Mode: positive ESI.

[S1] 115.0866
(55.0177 m/z, 4),(55.0541 m/z, 17) "C4H7+ (CH4N2O lost)",(55.9343 m/z, 4),(57.0334 m/z, 8) "C3H5O+ (C2H6N2 lost)",(58.0650 m/z, 3)
(59.0310 m/z, 7),(59.0490 m/z, 10) "C3H7O+ (C2H4N2 lost)",(69.0333 m/z, 4) "C4H5O+ (CH6N2 lost)",(69.0697 m/z, 50),(70.0286 m/z, 5) "C3H4NO+ (C2H7N lost)"
(70.0650 m/z, 5) "C4H8N+ (CH3NO lost)",(71.0490 m/z, 6) "C4H7O+ (CH4N2 lost)",(71.0603 m/z, 5) "C3H7N2+ (C2H4O lost)",(71.0854 m/z, 4),(72.0442 m/z, 13) "C3H6NO+ (C2H5N lost)"
(73.0282 m/z, 3),(73.0646 m/z, 11) "C4H9O+ (CH2N2 lost)",(75.0260 m/z, 7),(77.0416 m/z, 10),(79.0208 m/z, 3)
(79.0541 m/z, 4),(87.0439 m/z, 7),(87.0552 m/z, 17) "C3H7N2O+ (C2H4 lost)",(87.0916 m/z, 100) "C4H11N2+ (CO lost)",(93.0365 m/z, 8)
(97.0282 m/z, 6),(97.0646 m/z, 27),(115.0864 m/z, 30) "precursor"
ID: Likely formula C5H10N2O ([M+H]+, ion C5H11N2O+). Estimated probability 0.94. RT = 14 s Energy setting: 35.
Possible structures for C5H10N2O [M+H]+ (probability): 1-piperazinecarboxaldehyde, O=CN1CCNCC1: 0.13; not listed: 0.87

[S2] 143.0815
(55.0178 m/z, 11) "C3H3O+ (C3H8N2O lost)",(55.0542 m/z, 62) "C4H7+ (C2H4N2O2 lost)",(57.0335 m/z, 9) "C3H5O+ (C3H6N2O lost)",(57.0698 m/z, 10) "C4H9+ (C2H2N2O2 lost)",(59.0491 m/z, 14) "C3H7O+ (C3H4N2O lost)"
(69.0698 m/z, 23) "C5H9+ (CH2N2O2 lost)",(70.0650 m/z, 10) "C4H8N+ (C2H3NO2 lost)",(71.0491 m/z, 10) "C4H7O+ (C2H4N2O lost)",(71.0603 m/z, 25) "C3H7N2+ (C3H4O2 lost)",(72.0443 m/z, 43) "C3H6NO+ (C3H5NO lost)"
(75.0261 m/z, 14),(79.0542 m/z, 16),(81.0698 m/z, 11),(83.0491 m/z, 15) "C5H7O+ (CH4N2O lost)",(83.0855 m/z, 22)
(85.0648 m/z, 10) "C5H9O+ (CH2N2O lost)",(87.0917 m/z, 100) "C4H11N2+ (C2O2 lost)",(93.0366 m/z, 22),(97.0648 m/z, 23),(97.1012 m/z, 25)
(98.0600 m/z, 10) "C5H8NO+ (CH3NO lost)",(115.0502 m/z, 13) "C4H7N2O2+ (C2H4 lost)",(115.0866 m/z, 100) "C5H11N2O+ (CO lost)",(115.1230 m/z, 9),(125.0598 m/z, 10)
(125.0710 m/z, 10) "C6H9N2O+ (H2O lost)",(125.0962 m/z, 21),(143.0817 m/z, 70) "precursor"
ID: Composition C6H11N2O2+; not identified further. Estimated probability 0.99. RT = 5 s Energy setting: 35.
Possible structures for C6H10N2O2 [M+H]+ (probability): piperazine-1,4-dicarbaldehyde, O=CN1CCN(C=O)CC1: 0.30; Cyclo(-Ala-Ala), CC1NC(=O)C(C)NC1=O: 0.06; 3-methyl-2-oxopiperazine-1-carbaldehyde, CC1NCCN(C=O)C1=O: 0.04; 2-oxo-2-piperazin-1-ylacetaldehyde, O=CC(=O)N1CCNCC1: 0.03; 1-ethylpiperazine-2,3-dione, CCN1CCNC(=O)C1=O: 0.03; not listed: 0.54

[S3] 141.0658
(55.0542 m/z, 24) "C4H7+ (C2H2N2O2 lost)",(56.0494 m/z, 27) "C3H6N+ (C3H3NO2 lost)",(57.0335 m/z, 11) "C3H5O+ (C3H4N2O lost)",(57.0698 m/z, 11) "C4H9+ (C2N2O2 lost)",(67.0542 m/z, 42) "C5H7+ (CH2N2O2 lost)"
(68.0494 m/z, 12) "C4H6N+ (C2H3NO2 lost)",(69.0447 m/z, 13) "C3H5N2+ (C3H4O2 lost)",(71.0491 m/z, 18) "C4H7O+ (C2H2N2O lost)",(81.0334 m/z, 13) "C5H5O+ (CH4N2O lost)",(81.0698 m/z, 35)
(81.9450 m/z, 11),(83.0855 m/z, 16),(84.0682 m/z, 14),(85.0760 m/z, 25) "C4H9N2+ (C2O2 lost)",(95.0491 m/z, 32)
(95.0604 m/z, 14) "C5H7N2+ (CH2O2 lost)",(95.0855 m/z, 54),(97.0396 m/z, 65) "C4H5N2O+ (C2H4O lost)",(99.0553 m/z, 14) "C4H7N2O+ (C2H2O lost)",(113.0710 m/z, 34) "C5H9N2O+ (CO lost)"
(116.9662 m/z, 11),(116.9719 m/z, 14),(117.9661 m/z, 29),(123.0443 m/z, 13),(123.0554 m/z, 63) "C6H7N2O+ (H2O lost)"
(123.0805 m/z, 12),(123.1170 m/z, 14),(141.0659 m/z, 100) "precursor"
ID: Composition C6H9N2O2+; not identified further. Estimated probability 0.95. RT = 23 s Energy setting: 35.

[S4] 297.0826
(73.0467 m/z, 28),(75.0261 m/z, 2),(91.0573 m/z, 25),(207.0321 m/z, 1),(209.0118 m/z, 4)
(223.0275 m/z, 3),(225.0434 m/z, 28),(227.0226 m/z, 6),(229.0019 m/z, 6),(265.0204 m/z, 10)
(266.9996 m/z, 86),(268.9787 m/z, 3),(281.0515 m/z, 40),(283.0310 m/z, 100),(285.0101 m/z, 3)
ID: No confident match or formula. RT = 25 s Energy setting: 35.

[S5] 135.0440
(54.9468 m/z, 1),(55.0542 m/z, 3),(59.0676 m/z, 3),(65.0385 m/z, 3) "C5H5+ (C3H2O2 lost)",(67.0542 m/z, 3)
(73.0283 m/z, 1),(77.0385 m/z, 14) "C6H5+ (C2H2O2 lost)",(79.0542 m/z, 46) "C6H7+ (C2O2 lost)",(81.0698 m/z, 3),(88.0578 m/z, 2)
(88.9523 m/z, 2),(91.0542 m/z, 31) "C7H7+ (CO2 lost)",(93.0698 m/z, 12),(95.0491 m/z, 30),(97.0075 m/z, 2)
(105.0447 m/z, 11),(105.0699 m/z, 10),(106.0368 m/z, 1),(107.0492 m/z, 10) "C7H7O+ (CO lost)",(107.0603 m/z, 2)
(107.0855 m/z, 36),(109.0648 m/z, 5),(115.0542 m/z, 1),(117.0699 m/z, 2),(119.0604 m/z, 2)
(119.0855 m/z, 1),(133.0285 m/z, 4),(135.0441 m/z, 100) "precursor"
ID: Composition C8H7O2+; not identified further. Estimated probability 1.00. RT = 4 s Energy setting: 35.
Possible structures (probability): 2-(hydroxymethyl)benzoic acid, O=C(O)c1ccccc1CO as [M+H-H2O]+: 0.12; Phthalide, O=C1OCc2ccccc21 as [M+H]+: 0.05; not listed: 0.83

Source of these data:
Sample origin: Homo sapiens
Acquired on: Thermo Orbitrap Fusion Lumos Tribrid
Sample: material: pre-infusion CD19 CAR-T cells; clinical group: leukemia; method: reversed-phase positive mode; outcome: Short term responders; sample source: CAR-T cells
Project: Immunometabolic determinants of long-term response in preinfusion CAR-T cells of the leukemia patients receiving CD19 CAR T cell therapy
